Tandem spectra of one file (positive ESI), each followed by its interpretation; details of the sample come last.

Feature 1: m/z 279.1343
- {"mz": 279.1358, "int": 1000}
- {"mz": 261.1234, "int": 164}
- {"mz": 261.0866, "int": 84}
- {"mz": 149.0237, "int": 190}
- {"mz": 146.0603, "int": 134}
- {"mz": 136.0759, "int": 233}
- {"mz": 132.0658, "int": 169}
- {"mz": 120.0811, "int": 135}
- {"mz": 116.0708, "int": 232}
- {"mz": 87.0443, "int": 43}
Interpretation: Main product ions: 149.0237 C8H5O3+, 136.0759 C8H10NO+, 132.0658 C5H10NO3+, 116.0708 C5H10NO2+. Ion C14H19N2O4+, likely [M+H]+ of C14H18N2O4; structure open. (p = 0.83). RT 2.4 min.
Structure candidates for C14H18N2O4 [M+H]+, most likely first: tyrosyl-proline, NC(Cc1ccc(O)cc1)C(=O)N1CCCC1C(=O)O: 0.14; NC(Cc1ccccc1)C(=O)N1CC(O)CC1C(=O)O: 0.05; something else: 0.81

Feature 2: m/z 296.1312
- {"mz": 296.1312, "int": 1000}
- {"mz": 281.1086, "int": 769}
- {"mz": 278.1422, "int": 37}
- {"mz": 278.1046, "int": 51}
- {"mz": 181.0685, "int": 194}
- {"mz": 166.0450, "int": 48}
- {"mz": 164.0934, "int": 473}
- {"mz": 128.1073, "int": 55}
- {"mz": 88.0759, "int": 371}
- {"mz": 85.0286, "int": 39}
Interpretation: Fragments: 181.0685 C10H13OS+, 128.1073 C7H14NO+, 88.0759 C4H10NO+. Ion C15H22NO3S+, likely [M+H]+ of C15H21NO3S; structure open. (p = 0.96). RT 2.5 min.
Structure candidates for C15H21NO3S [M+H]+, most likely first: CS(=O)c1ccc(C(=O)C(C)(C)N2CCOCC2)cc1 (in silico): 0.22; something else: 0.78

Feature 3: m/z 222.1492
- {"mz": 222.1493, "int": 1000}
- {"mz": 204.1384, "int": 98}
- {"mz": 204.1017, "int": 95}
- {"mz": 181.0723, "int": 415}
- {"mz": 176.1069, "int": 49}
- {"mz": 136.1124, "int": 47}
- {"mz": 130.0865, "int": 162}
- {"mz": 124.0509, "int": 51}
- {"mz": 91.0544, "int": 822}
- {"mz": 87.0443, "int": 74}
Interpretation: The ion is C13H20NO2+. (p = 1.00). RT 2.5 min.

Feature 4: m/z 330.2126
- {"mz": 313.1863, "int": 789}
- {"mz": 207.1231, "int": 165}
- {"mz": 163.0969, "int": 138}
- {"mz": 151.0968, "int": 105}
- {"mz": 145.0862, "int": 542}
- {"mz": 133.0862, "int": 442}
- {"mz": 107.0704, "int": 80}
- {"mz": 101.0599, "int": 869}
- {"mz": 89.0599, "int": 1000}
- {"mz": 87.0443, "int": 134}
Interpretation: Fragment formulas: 101.0599 C5H9O2+, 89.0599 C4H9O2+. Ion C13H32NO8+, likely [M+NH4]+ of C13H28O8; structure open. (p = 0.99). RT 2.5 min.
Structure candidates for C13H28O8 [M+NH4]+, most likely first: OCCOCCOCCOCC(O)COCCOCCO (in silico): 0.07; OCCOCCOCCOCCOCC(O)COCCO (in silico): 0.04; pentaerythritol ethoxylate (3/4 EO/OH), OCCOCC(COCCO)(COCCO)COCCO: 0.03; something else: 0.86

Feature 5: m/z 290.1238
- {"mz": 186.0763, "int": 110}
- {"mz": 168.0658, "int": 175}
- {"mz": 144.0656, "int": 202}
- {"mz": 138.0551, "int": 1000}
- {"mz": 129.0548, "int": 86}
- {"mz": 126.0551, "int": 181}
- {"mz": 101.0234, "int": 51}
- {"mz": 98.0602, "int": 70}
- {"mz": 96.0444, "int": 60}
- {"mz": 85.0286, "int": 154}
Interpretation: Main product ions: 186.0763 C8H12NO4+, 168.0658 C8H10NO3+, 144.0656 C6H10NO3+, 138.0551 C7H8NO2+, 126.0551 C6H8NO2+, 85.0286 C4H5O2+. The ion is C12H20NO7+. Class: Organooxygen compounds. (p = 1.00). RT 2.6 min.

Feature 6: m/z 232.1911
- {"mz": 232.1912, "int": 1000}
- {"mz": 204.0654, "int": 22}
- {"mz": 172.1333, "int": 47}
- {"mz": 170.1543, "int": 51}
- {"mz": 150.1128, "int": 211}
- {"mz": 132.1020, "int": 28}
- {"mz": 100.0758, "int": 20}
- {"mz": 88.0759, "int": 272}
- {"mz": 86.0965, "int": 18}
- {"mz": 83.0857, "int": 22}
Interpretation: Ion C12H26NO3+, likely [M+H]+ of C12H25NO3; structure open. (p = 0.95). RT 2.4 min.
Structure candidates for C12H25NO3 [M+H]+, most likely first: 2-[cyclohexyl-[2-(2-hydroxyethoxy)ethyl]amino]ethanol, OCCOCCN(CCO)C1CCCCC1: 0.51; something else: 0.49

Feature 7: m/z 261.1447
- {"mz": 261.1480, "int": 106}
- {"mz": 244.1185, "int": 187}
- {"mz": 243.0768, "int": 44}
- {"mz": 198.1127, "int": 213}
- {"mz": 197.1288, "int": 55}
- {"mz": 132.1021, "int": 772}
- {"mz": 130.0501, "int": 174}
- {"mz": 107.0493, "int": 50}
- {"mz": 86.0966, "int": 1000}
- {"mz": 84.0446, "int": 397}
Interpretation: Assigned ions: 132.1021 C6H14NO2+, 86.0966 C5H12N+. [M+H]+, C11H20N2O5, CC(C)CC(NC(=O)CCC(N)C(=O)O)C(=O)O, gamma-Glutamylleucine [level 2] Isomers are not excluded. RT 2.7 min.

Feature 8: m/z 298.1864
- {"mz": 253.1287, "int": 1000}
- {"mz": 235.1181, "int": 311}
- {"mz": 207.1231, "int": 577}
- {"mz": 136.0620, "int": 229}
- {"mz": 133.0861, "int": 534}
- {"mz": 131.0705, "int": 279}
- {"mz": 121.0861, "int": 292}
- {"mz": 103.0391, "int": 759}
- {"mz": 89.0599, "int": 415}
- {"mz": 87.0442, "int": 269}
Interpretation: Main product ions: 253.1287 C10H21O7+, 235.1181 C10H19O6+, 207.1231 C9H19O5+, 121.0861 C5H13O3+, 103.0391 C4H7O3+, 89.0599 C4H9O2+. Ion C12H28NO7+, likely [M+NH4]+ of C12H24O7; structure open. (p = 0.97). RT 2.5 min.
Structure candidates for C12H24O7 [M+NH4]+, most likely first: CCOC(=O)COCCOCCOCCOCCO: 0.48; something else: 0.52

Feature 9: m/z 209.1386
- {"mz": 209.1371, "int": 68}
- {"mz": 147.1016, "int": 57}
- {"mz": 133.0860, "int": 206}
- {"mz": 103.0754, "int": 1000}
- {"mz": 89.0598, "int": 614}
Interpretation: The ion is C9H21O5+. (p = 1.00). RT 2.6 min.

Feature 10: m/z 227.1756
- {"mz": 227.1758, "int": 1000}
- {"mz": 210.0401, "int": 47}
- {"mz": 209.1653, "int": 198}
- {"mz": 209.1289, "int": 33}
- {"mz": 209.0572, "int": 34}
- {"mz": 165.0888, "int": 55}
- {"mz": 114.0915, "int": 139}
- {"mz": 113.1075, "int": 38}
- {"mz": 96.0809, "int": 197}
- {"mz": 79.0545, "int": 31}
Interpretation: Main product ions: 209.1653 C12H21N2O+, 96.0809 C6H10N+. The ion is C12H23N2O2+. (p = 1.00). RT 2.4 min.

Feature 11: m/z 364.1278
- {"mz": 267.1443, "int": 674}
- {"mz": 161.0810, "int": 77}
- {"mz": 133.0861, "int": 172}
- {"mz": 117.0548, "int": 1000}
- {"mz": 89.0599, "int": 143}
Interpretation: Ion C11H26NO10S+, likely [M+NH4]+ of C11H22O10S; structure open. (p = 0.99). RT 2.7 min.
Structure candidates for C11H22O10S [M+NH4]+, most likely first: COC(=O)COCCOCCOCCOCCOS(=O)(=O)O (in silico): 0.22; something else: 0.78

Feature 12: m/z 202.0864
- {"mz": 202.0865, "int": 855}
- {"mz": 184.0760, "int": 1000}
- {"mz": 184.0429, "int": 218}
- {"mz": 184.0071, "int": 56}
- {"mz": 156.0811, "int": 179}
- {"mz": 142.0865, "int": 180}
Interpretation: Main product ions: 184.0760 C12H10NO+, 156.0811 C11H10N+. Formula C12H11NO2 ([M+H]+), rings plus double bonds: 8. No structure assigned. RT 2.6 min.

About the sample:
Source given for the study: environmental samples
Instrument: Q Exactive
This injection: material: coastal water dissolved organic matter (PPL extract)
Title: IB Spray-Bio-DOM 2019 - Non-targted Metabolomics from Seaspray-Aerosol and River and Ocean DOM
Keywords: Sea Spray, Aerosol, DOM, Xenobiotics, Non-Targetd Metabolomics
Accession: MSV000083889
